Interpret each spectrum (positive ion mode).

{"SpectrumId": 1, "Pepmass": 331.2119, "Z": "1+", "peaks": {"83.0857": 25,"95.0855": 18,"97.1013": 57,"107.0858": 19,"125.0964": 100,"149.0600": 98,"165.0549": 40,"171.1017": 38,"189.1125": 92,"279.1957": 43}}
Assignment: Likely formula C17H30O6 ([M+H]+, ion C17H31O6+). (p = 0.92). Eluted at 4.4 min.
Chance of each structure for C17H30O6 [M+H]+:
  O=C(O)CCCCCCCOC(=O)CCCCCCCC(=O)O (in silico) 0.10
  other 0.90
Annotated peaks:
  m/z 83.0857 C6H11+
  m/z 95.0855 C7H11+
  m/z 97.1013 C7H13+
  m/z 107.0858 C8H11+
  m/z 125.0964 C8H13O+
  m/z 149.0600 C9H9O2+
  m/z 165.0549 C9H9O3+
  m/z 171.1017 C9H15O3+
  m/z 189.1125 C9H17O4+

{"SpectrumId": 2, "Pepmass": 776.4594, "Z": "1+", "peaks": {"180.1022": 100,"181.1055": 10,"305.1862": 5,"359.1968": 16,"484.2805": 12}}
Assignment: Not annotated. Eluted at 4.4 min.

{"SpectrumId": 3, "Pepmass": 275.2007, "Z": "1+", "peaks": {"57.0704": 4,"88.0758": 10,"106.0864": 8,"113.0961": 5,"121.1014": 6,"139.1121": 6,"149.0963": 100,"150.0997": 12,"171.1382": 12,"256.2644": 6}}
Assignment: Ion formula C18H27O2+; adduct and structure open. (p = 0.99). Eluted at 4.4 min.
Annotated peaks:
  m/z 57.0704 C4H9+
  m/z 113.0961 C7H13O+
  m/z 121.1014 C9H13+
  m/z 139.1121 C9H15O+
  m/z 149.0963 C10H13O+
  m/z 171.1382 C10H19O2+

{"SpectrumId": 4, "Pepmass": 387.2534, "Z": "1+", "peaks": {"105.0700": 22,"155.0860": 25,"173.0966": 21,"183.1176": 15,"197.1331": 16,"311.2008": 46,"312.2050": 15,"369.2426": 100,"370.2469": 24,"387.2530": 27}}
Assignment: Ion formula C24H35O4+; adduct and structure open. Class: Steroids and steroid derivatives. (p = 1.00). Eluted at 4.4 min.
Annotated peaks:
  m/z 105.0700 C8H9+
  m/z 155.0860 C12H11+
  m/z 173.0966 C12H13O+
  m/z 183.1176 C14H15+
  m/z 197.1331 C15H17+
  m/z 311.2008 C21H27O2+
  m/z 369.2426 C24H33O3+
  m/z 387.2530 C24H35O4+ precursor

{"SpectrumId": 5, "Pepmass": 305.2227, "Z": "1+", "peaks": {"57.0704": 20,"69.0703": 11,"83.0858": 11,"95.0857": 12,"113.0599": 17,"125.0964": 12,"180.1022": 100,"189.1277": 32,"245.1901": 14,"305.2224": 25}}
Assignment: Precursor ion composition C18H29N2O2+; no structure assigned. Eluted at 4.5 min.
Annotated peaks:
  m/z 57.0704 C4H9+
  m/z 69.0703 C5H9+
  m/z 83.0858 C6H11+
  m/z 95.0857 C7H11+
  m/z 113.0599 C6H9O2+
  m/z 125.0964 C8H13O+
  m/z 180.1022 C10H14NO2+
  m/z 189.1277 C13H17O+
  m/z 245.1901 C17H25O+
  m/z 305.2224 C18H29N2O2+ precursor

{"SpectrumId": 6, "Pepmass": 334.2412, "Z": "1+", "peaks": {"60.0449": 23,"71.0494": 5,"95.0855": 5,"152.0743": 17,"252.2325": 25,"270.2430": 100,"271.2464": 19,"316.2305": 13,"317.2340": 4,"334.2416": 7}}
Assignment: Likely formula C17H35NO3S ([M+H]+, ion C17H36NO3S+). (p = 0.93). Eluted at 4.5 min.
Chance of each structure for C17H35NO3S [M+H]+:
  CCCCCCCCCCCC(=O)NC(CO)CCS(C)=O (in silico) 0.19
  other 0.81
Annotated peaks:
  m/z 60.0449 C2H6NO+
  m/z 71.0494 C4H7O+
  m/z 95.0855 C7H11+
  m/z 152.0743 C5H14NO2S+
  m/z 252.2325 C16H30NO+
  m/z 270.2430 C16H32NO2+
  m/z 316.2305 C17H34NO2S+
  m/z 334.2416 C17H36NO3S+ precursor

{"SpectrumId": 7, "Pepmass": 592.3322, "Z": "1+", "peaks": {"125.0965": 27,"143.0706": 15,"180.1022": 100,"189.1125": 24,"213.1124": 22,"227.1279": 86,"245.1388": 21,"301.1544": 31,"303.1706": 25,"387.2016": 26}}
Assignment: Ion formula C28H50NO12+; adduct and structure open. (p = 0.98). Eluted at 4.5 min.
Annotated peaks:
  m/z 125.0965 C8H13O+
  m/z 143.0706 C7H11O3+
  m/z 180.1022 C10H14NO2+
  m/z 189.1125 C9H17O4+
  m/z 213.1124 C11H17O4+
  m/z 227.1279 C12H19O4+
  m/z 245.1388 C12H21O5+
  m/z 387.2016 C19H31O8+

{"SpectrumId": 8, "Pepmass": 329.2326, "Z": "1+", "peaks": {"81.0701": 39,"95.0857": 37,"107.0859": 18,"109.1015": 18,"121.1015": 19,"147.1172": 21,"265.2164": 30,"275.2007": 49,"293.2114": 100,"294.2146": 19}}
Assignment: Ion formula C18H33O5+; adduct and structure open. Class: Fatty Acyls. (p = 1.00). Eluted at 4.5 min.
Annotated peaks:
  m/z 81.0701 C6H9+
  m/z 95.0857 C7H11+
  m/z 107.0859 C8H11+
  m/z 109.1015 C8H13+
  m/z 121.1015 C9H13+
  m/z 147.1172 C11H15+
  m/z 265.2164 C17H29O2+
  m/z 275.2007 C18H27O2+
  m/z 293.2114 C18H29O3+

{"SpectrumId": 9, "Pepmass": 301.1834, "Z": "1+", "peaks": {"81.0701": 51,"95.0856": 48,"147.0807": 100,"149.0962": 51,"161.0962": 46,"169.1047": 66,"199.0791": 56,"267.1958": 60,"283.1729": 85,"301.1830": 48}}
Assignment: Level 4: C16H29O3S+. Eluted at 4.6 min.
Annotated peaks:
  m/z 81.0701 C6H9+
  m/z 95.0856 C7H11+
  m/z 147.0807 C10H11O+
  m/z 149.0962 C10H13O+
  m/z 161.0962 C11H13O+
  m/z 169.1047 C10H17S+
  m/z 199.0791 C10H15O2S+
  m/z 267.1958 C16H27O3+
  m/z 283.1729 C16H27O2S+
  m/z 301.1830 C16H29O3S+ precursor

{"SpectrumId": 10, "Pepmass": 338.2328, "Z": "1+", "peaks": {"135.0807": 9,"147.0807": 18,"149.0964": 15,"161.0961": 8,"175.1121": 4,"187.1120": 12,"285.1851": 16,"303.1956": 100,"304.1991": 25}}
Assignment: Likely formula C19H28O4 ([M+NH4]+, ion C19H32NO4+). (p = 0.97). Eluted at 4.6 min.
Annotated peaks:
  m/z 135.0807 C9H11O+
  m/z 147.0807 C10H11O+
  m/z 149.0964 C10H13O+
  m/z 161.0961 C11H13O+
  m/z 175.1121 C12H15O+
  m/z 285.1851 C19H25O2+
  m/z 303.1956 C19H27O3+

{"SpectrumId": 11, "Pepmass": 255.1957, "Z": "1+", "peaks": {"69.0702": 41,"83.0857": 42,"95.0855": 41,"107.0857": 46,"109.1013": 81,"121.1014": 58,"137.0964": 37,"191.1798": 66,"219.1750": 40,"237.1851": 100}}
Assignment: Ion formula C15H27O3+; adduct and structure open. (p = 1.00). Eluted at 4.6 min.
Annotated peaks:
  m/z 69.0702 C5H9+
  m/z 83.0857 C6H11+
  m/z 95.0855 C7H11+
  m/z 107.0857 C8H11+
  m/z 109.1013 C8H13+
  m/z 121.1014 C9H13+
  m/z 137.0964 C9H13O+
  m/z 191.1798 C14H23+
  m/z 219.1750 C15H23O+
  m/z 237.1851 C15H25O2+

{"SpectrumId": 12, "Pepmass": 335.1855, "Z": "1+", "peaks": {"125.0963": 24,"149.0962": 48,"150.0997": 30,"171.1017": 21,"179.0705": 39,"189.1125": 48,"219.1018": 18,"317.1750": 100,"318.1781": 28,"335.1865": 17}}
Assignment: Tentative composition C19H27O5+. (p = 0.89). Eluted at 4.6 min.
Annotated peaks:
  m/z 125.0963 C8H13O+
  m/z 149.0962 C10H13O+
  m/z 171.1017 C9H15O3+
  m/z 179.0705 C10H11O3+
  m/z 189.1125 C9H17O4+
  m/z 219.1018 C13H15O3+
  m/z 317.1750 C19H25O4+
  m/z 335.1865 C19H27O5+ precursor

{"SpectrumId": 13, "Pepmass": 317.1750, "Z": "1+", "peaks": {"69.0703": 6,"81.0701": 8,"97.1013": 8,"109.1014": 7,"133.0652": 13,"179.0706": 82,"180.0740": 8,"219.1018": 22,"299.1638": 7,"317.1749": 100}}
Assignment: Ion formula C19H25O4+; adduct and structure open. (p = 0.99). Eluted at 4.6 min.
Annotated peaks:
  m/z 69.0703 C5H9+
  m/z 81.0701 C6H9+
  m/z 97.1013 C7H13+
  m/z 109.1014 C8H13+
  m/z 133.0652 C9H9O+
  m/z 179.0706 C10H11O3+
  m/z 219.1018 C13H15O3+
  m/z 299.1638 C19H23O3+
  m/z 317.1749 C19H25O4+ precursor

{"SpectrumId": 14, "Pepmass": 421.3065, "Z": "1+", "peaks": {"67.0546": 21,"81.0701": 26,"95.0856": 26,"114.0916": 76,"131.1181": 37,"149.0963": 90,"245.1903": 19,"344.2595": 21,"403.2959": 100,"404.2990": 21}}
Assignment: Likely formula C24H40N2O4 ([M+H]+, ion C24H41N2O4+). (p = 0.80). Eluted at 4.6 min.
Annotated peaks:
  m/z 67.0546 C5H7+
  m/z 81.0701 C6H9+
  m/z 95.0856 C7H11+
  m/z 114.0916 C6H12NO+
  m/z 131.1181 C6H15N2O+
  m/z 149.0963 C10H13O+
  m/z 245.1903 C17H25O+
  m/z 344.2595 C22H34NO2+
  m/z 403.2959 C24H39N2O3+

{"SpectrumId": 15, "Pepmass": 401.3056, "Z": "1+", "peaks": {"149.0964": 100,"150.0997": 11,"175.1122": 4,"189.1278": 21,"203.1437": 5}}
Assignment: Ion formula C26H41O3+; adduct and structure open. (p = 0.94). Eluted at 4.8 min.
Annotated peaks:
  m/z 149.0964 C10H13O+
  m/z 175.1122 C12H15O+
  m/z 189.1278 C13H17O+
  m/z 203.1437 C14H19O+

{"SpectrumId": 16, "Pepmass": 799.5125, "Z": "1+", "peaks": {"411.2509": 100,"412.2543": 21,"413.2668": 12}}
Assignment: Ion formula C48H72NaO8+; adduct and structure open. Class: Steroids and steroid derivatives. (p = 1.00). Eluted at 4.8 min.
Annotated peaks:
  m/z 411.2509 C24H36NaO4+
  m/z 413.2668 C24H38NaO4+

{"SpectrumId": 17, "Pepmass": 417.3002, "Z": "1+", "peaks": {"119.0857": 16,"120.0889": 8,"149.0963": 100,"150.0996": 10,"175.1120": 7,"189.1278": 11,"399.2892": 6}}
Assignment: Tentative composition C26H41O4+. (p = 0.89). Eluted at 4.9 min.
Annotated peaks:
  m/z 119.0857 C9H11+
  m/z 149.0963 C10H13O+
  m/z 175.1120 C12H15O+
  m/z 189.1278 C13H17O+
  m/z 399.2892 C26H39O3+

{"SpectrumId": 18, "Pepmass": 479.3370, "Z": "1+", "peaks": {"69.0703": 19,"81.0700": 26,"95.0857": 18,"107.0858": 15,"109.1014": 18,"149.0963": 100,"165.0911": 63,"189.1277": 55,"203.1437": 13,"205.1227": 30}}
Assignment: Ion formula C28H47O6+; adduct and structure open. (p = 0.99). Eluted at 5.0 min.
Annotated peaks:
  m/z 69.0703 C5H9+
  m/z 81.0700 C6H9+
  m/z 95.0857 C7H11+
  m/z 107.0858 C8H11+
  m/z 109.1014 C8H13+
  m/z 149.0963 C10H13O+
  m/z 165.0911 C10H13O2+
  m/z 189.1277 C13H17O+
  m/z 203.1437 C14H19O+
  m/z 205.1227 C13H17O2+

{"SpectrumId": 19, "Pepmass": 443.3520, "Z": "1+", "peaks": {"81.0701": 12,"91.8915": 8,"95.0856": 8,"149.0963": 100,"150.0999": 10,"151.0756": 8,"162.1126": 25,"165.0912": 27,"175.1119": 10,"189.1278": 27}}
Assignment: Ion formula C29H47O3+; adduct and structure open. Class: Prenol lipids. (p = 0.99). Eluted at 5.0 min.
Annotated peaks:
  m/z 81.0701 C6H9+
  m/z 95.0856 C7H11+
  m/z 149.0963 C10H13O+
  m/z 151.0756 C9H11O2+
  m/z 165.0912 C10H13O2+
  m/z 175.1119 C12H15O+
  m/z 189.1278 C13H17O+

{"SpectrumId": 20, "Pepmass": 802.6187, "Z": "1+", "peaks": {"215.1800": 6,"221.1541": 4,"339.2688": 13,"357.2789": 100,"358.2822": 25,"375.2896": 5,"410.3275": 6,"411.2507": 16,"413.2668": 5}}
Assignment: Ion formula C48H84NO8+; adduct and structure open. This ion alone may not settle the call. (p = 0.96). Eluted at 5.0 min.
Annotated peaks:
  m/z 215.1800 C16H23+
  m/z 221.1541 C14H21O2+
  m/z 339.2688 C24H35O+
  m/z 357.2789 C24H37O2+
  m/z 375.2896 C24H39O3+
  m/z 410.3275 C24H44NO4+

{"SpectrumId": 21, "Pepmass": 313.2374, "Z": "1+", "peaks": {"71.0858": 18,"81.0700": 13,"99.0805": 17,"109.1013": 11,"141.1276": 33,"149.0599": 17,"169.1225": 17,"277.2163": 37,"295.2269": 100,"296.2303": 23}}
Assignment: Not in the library, but it fragments like FA 18:2;O offset by +15.9949 = +O. Likely C18H32O4, observed as [M+H]+. The formula is firmer than the structure. Eluted at 5.0 min.
Annotated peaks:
  m/z 71.0858 C5H11+
  m/z 81.0700 C6H9+
  m/z 99.0805 C6H11O+
  m/z 109.1013 C8H13+
  m/z 169.1225 C10H17O2+
  m/z 277.2163 C18H29O2+
  m/z 295.2269 C18H31O3+

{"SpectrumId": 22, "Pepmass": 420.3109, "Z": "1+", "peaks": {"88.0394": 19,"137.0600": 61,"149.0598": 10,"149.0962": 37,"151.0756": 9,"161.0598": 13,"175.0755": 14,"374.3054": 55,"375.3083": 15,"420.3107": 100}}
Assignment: Likely formula C25H41NO4 ([M+H]+, ion C25H42NO4+). (p = 0.71). Eluted at 5.1 min.
Annotated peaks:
  m/z 88.0394 C3H6NO2+
  m/z 137.0600 C8H9O2+
  m/z 149.0598 C9H9O2+
  m/z 149.0962 C10H13O+
  m/z 151.0756 C9H11O2+
  m/z 161.0598 C10H9O2+
  m/z 175.0755 C11H11O2+
  m/z 374.3054 C24H40NO2+
  m/z 420.3107 C25H42NO4+ precursor

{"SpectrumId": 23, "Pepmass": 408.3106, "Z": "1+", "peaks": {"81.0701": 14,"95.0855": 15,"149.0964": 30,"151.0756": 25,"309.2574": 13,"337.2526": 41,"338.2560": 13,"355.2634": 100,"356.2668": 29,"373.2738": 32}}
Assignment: Likely formula C24H38O4 ([M+NH4]+, ion C24H42NO4+). Class: Steroids and steroid derivatives. (p = 0.91). Eluted at 5.1 min.
Chance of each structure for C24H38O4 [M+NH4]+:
  3a,7k-chenodeoxy-cholic-acid, CC(CCC(=O)O)C1CCC2C3C(=O)CC4CC(O)CCC4(C)C3CCC12C 0.23
  CC(CCC(=O)O)C1CCC2C3CC(=O)C4CC(O)CCC4(C)C3CCC12C 0.10
  Apocholic acid, CC(CCC(=O)O)C1CCC2=C3CCC4CC(O)CCC4(C)C3CC(O)C21C 0.09
  other 0.58
Annotated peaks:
  m/z 81.0701 C6H9+
  m/z 95.0855 C7H11+
  m/z 149.0964 C10H13O+
  m/z 151.0756 C9H11O2+
  m/z 309.2574 C23H33+
  m/z 337.2526 C24H33O+
  m/z 355.2634 C24H35O2+
  m/z 373.2738 C24H37O3+

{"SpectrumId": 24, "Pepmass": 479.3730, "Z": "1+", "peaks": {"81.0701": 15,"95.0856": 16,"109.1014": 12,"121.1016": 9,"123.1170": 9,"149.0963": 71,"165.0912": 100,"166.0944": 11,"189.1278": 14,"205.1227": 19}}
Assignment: Ion formula C29H51O5+; adduct and structure open. Class: Prenol lipids. (p = 0.98). Eluted at 5.1 min.
Annotated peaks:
  m/z 81.0701 C6H9+
  m/z 95.0856 C7H11+
  m/z 109.1014 C8H13+
  m/z 121.1016 C9H13+
  m/z 123.1170 C9H15+
  m/z 149.0963 C10H13O+
  m/z 165.0912 C10H13O2+
  m/z 189.1278 C13H17O+
  m/z 205.1227 C13H17O2+

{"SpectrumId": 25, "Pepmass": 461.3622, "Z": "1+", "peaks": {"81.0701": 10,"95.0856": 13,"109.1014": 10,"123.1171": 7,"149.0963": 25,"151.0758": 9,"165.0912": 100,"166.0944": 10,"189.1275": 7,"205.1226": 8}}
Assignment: Ion formula C29H49O4+; adduct and structure open. Class: Prenol lipids. (p = 1.00). Eluted at 5.1 min.
Annotated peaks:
  m/z 81.0701 C6H9+
  m/z 95.0856 C7H11+
  m/z 109.1014 C8H13+
  m/z 123.1171 C9H15+
  m/z 149.0963 C10H13O+
  m/z 151.0758 C9H11O2+
  m/z 165.0912 C10H13O2+
  m/z 189.1275 C13H17O+
  m/z 205.1226 C13H17O2+

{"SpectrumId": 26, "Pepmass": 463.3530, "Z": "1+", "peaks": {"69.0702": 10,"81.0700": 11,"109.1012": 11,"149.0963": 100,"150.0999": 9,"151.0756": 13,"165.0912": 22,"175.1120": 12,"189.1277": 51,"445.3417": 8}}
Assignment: Formula C27H46N2O4 ([M+H]+), rings plus double bonds: 6. No structure assigned. Eluted at 5.2 min.
Annotated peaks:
  m/z 69.0702 C5H9+
  m/z 81.0700 C6H9+
  m/z 109.1012 C8H13+
  m/z 149.0963 C10H13O+
  m/z 151.0756 C9H11O2+
  m/z 165.0912 C10H13O2+
  m/z 175.1120 C12H15O+
  m/z 189.1277 C13H17O+
  m/z 445.3417 C27H45N2O3+

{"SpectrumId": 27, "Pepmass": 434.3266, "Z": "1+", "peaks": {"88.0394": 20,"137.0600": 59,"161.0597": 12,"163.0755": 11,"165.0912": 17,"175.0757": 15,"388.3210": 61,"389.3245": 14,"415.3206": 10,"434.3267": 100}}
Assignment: Ion formula C26H44NO4+; adduct and structure open. (p = 0.99). Eluted at 5.3 min.
Annotated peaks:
  m/z 88.0394 C3H6NO2+
  m/z 137.0600 C8H9O2+
  m/z 161.0597 C10H9O2+
  m/z 163.0755 C10H11O2+
  m/z 165.0912 C10H13O2+
  m/z 175.0757 C11H11O2+
  m/z 388.3210 C25H42NO2+
  m/z 434.3267 C26H44NO4+ precursor

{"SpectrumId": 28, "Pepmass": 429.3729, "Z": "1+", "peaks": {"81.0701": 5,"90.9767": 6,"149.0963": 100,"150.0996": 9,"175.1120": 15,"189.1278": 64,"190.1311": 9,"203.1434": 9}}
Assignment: Ion formula C29H49O2+; adduct and structure open. Class: Prenol lipids. (p = 1.00). Eluted at 5.3 min.
Annotated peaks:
  m/z 81.0701 C6H9+
  m/z 149.0963 C10H13O+
  m/z 175.1120 C12H15O+
  m/z 189.1278 C13H17O+
  m/z 203.1434 C14H19O+

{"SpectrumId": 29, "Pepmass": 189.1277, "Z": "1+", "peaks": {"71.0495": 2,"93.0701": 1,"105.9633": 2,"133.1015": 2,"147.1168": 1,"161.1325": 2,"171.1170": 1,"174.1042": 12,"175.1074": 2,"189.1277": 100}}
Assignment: Ion formula C13H17O+; adduct and structure open. May be an in-source fragment. (p = 0.94). Eluted at 5.3 min.
Annotated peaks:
  m/z 71.0495 C4H7O+
  m/z 93.0701 C7H9+
  m/z 133.1015 C10H13+
  m/z 147.1168 C11H15+
  m/z 161.1325 C12H17+
  m/z 171.1170 C13H15+
  m/z 174.1042 C12H14O+•
  m/z 189.1277 C13H17O+ precursor

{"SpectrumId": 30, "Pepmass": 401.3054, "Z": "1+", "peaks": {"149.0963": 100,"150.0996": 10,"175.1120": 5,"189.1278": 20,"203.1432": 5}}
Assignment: Ion formula C26H41O3+; adduct and structure open. (p = 0.94). Eluted at 5.4 min.
Annotated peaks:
  m/z 149.0963 C10H13O+
  m/z 175.1120 C12H15O+
  m/z 189.1278 C13H17O+
  m/z 203.1432 C14H19O+

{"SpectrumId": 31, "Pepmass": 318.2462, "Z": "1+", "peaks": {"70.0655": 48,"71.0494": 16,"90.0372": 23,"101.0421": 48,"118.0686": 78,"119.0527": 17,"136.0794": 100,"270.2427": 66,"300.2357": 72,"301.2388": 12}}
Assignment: Likely formula C17H35NO2S ([M+H]+, ion C17H36NO2S+). (p = 1.00). Eluted at 5.4 min.
Chance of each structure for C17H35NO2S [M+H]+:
  N-(1-hydroxy-4-methylsulfanylbutan-2-yl)dodecanamide, CCCCCCCCCCCC(=O)NC(CO)CCSC 0.23
  other 0.77
Annotated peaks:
  m/z 70.0655 C4H8N+
  m/z 71.0494 C4H7O+
  m/z 90.0372 C3H8NS+
  m/z 101.0421 C5H9S+
  m/z 118.0686 C5H12NS+
  m/z 119.0527 C5H11OS+
  m/z 136.0794 C5H14NOS+
  m/z 270.2427 C16H32NO2+
  m/z 300.2357 C17H34NOS+

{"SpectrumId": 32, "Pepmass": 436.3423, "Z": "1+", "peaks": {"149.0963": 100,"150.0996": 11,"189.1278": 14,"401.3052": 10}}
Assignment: Likely formula C26H42O4 ([M+NH4]+, ion C26H46NO4+). (p = 0.99). Eluted at 5.5 min.
Annotated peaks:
  m/z 149.0963 C10H13O+
  m/z 189.1278 C13H17O+
  m/z 401.3052 C26H41O3+

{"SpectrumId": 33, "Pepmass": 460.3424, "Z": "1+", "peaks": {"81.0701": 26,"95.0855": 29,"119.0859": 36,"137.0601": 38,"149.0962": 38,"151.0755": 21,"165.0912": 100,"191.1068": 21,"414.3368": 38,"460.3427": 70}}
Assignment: Tentative composition C28H46NO4+. (p = 0.83). Eluted at 5.5 min.
Annotated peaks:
  m/z 81.0701 C6H9+
  m/z 95.0855 C7H11+
  m/z 119.0859 C9H11+
  m/z 137.0601 C8H9O2+
  m/z 149.0962 C10H13O+
  m/z 151.0755 C9H11O2+
  m/z 165.0912 C10H13O2+
  m/z 191.1068 C12H15O2+
  m/z 414.3368 C27H44NO2+
  m/z 460.3427 C28H46NO4+ precursor

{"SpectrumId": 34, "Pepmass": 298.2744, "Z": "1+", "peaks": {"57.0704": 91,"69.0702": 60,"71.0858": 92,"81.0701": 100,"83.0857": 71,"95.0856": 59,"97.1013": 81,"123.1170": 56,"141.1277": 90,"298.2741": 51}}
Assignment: Ion formula C18H36NO2+; adduct and structure open. Class: Fatty Acyls. (p = 1.00). Eluted at 5.6 min.
Annotated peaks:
  m/z 57.0704 C4H9+
  m/z 69.0702 C5H9+
  m/z 71.0858 C5H11+
  m/z 81.0701 C6H9+
  m/z 83.0857 C6H11+
  m/z 95.0856 C7H11+
  m/z 97.1013 C7H13+
  m/z 123.1170 C9H15+
  m/z 141.1277 C9H17O+
  m/z 298.2741 C18H36NO2+ precursor

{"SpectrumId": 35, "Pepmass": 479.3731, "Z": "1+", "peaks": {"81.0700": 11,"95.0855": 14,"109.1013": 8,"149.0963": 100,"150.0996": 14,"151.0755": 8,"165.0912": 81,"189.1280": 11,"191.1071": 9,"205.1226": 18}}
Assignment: Likely formula C29H50O5 ([M+H]+, ion C29H51O5+). Class: Prenol lipids. (p = 0.96). Eluted at 5.8 min.
Chance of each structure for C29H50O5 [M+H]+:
  Cc1c(C)c2c(c(C)c1O)CCC(C)(CCCC(C)CCCC(C)(O)CCC(O)C(C)(C)O)O2 0.30
  CCC(O)C(O)CCC(C)(O)CCCC(C)CCCC1(C)CCc2c(C)c(O)c(C)c(C)c2O1 0.07
  Cc1c(C)c2c(c(C)c1O)CCC(C)(CCCC(CO)CCCC(CO)CCCC(C)CO)O2 0.05
  other 0.58
Annotated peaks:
  m/z 81.0700 C6H9+
  m/z 95.0855 C7H11+
  m/z 109.1013 C8H13+
  m/z 149.0963 C10H13O+
  m/z 151.0755 C9H11O2+
  m/z 165.0912 C10H13O2+
  m/z 189.1280 C13H17O+
  m/z 191.1071 C12H15O2+
  m/z 205.1226 C13H17O2+

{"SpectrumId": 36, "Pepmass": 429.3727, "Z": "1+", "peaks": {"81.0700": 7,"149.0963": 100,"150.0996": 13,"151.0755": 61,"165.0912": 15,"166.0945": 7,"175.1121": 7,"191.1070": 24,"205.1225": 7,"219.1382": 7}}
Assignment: Ion formula C29H49O2+; adduct and structure open. (p = 0.99). Eluted at 5.9 min.
Annotated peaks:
  m/z 81.0700 C6H9+
  m/z 149.0963 C10H13O+
  m/z 151.0755 C9H11O2+
  m/z 165.0912 C10H13O2+
  m/z 175.1121 C12H15O+
  m/z 191.1070 C12H15O2+
  m/z 205.1225 C13H17O2+
  m/z 219.1382 C14H19O2+

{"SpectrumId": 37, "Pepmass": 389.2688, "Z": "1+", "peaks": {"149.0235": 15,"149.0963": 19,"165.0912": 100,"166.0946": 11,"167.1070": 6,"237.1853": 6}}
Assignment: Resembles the [M+H]+ spectrum of 5'-Carboxy-alpha-chromanol (Cc1c(C)c2c(c(C)c1O)CCC(C)(CCCC(C)C(=O)O)O2, m/z 321.2060); the precursor differs by +C5H8. Likely C24H36O4, observed as [M+H]+. The scaffold is a hypothesis. Eluted at 5.9 min.
Annotated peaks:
  m/z 165.0912 C10H13O2+

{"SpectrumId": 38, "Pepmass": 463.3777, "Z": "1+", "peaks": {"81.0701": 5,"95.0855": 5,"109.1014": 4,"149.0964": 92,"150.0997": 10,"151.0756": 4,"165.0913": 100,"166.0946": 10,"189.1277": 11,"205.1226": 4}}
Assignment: Likely formula C29H50O4 ([M+H]+, ion C29H51O4+). Class: Prenol lipids. (p = 0.95). Eluted at 6.0 min.
Chance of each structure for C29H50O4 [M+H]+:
  Cc1c(C)c2c(c(C)c1O)CCC(C)(CCCC(C)CCCC(C)(O)CCCC(C)(C)O)O2 0.30
  Cc1c(C)c2c(c(C)c1O)CCC(C)(CCCC(C)CC(O)CC(C)CCCC(C)(C)O)O2 0.08
  Cc1c(C)c2c(c(C)c1O)CC(OO)C(C)(CCCC(C)CCCC(C)CCCC(C)C)O2 0.04
  other 0.58
Annotated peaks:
  m/z 81.0701 C6H9+
  m/z 95.0855 C7H11+
  m/z 109.1014 C8H13+
  m/z 149.0964 C10H13O+
  m/z 151.0756 C9H11O2+
  m/z 165.0913 C10H13O2+
  m/z 189.1277 C13H17O+
  m/z 205.1226 C13H17O2+

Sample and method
Source: Homo sapiens
Mass spectrometer: Q Exactive
Study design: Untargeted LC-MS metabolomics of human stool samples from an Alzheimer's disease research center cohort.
Material: stool
Study: U19 Stanford ADRC Samples
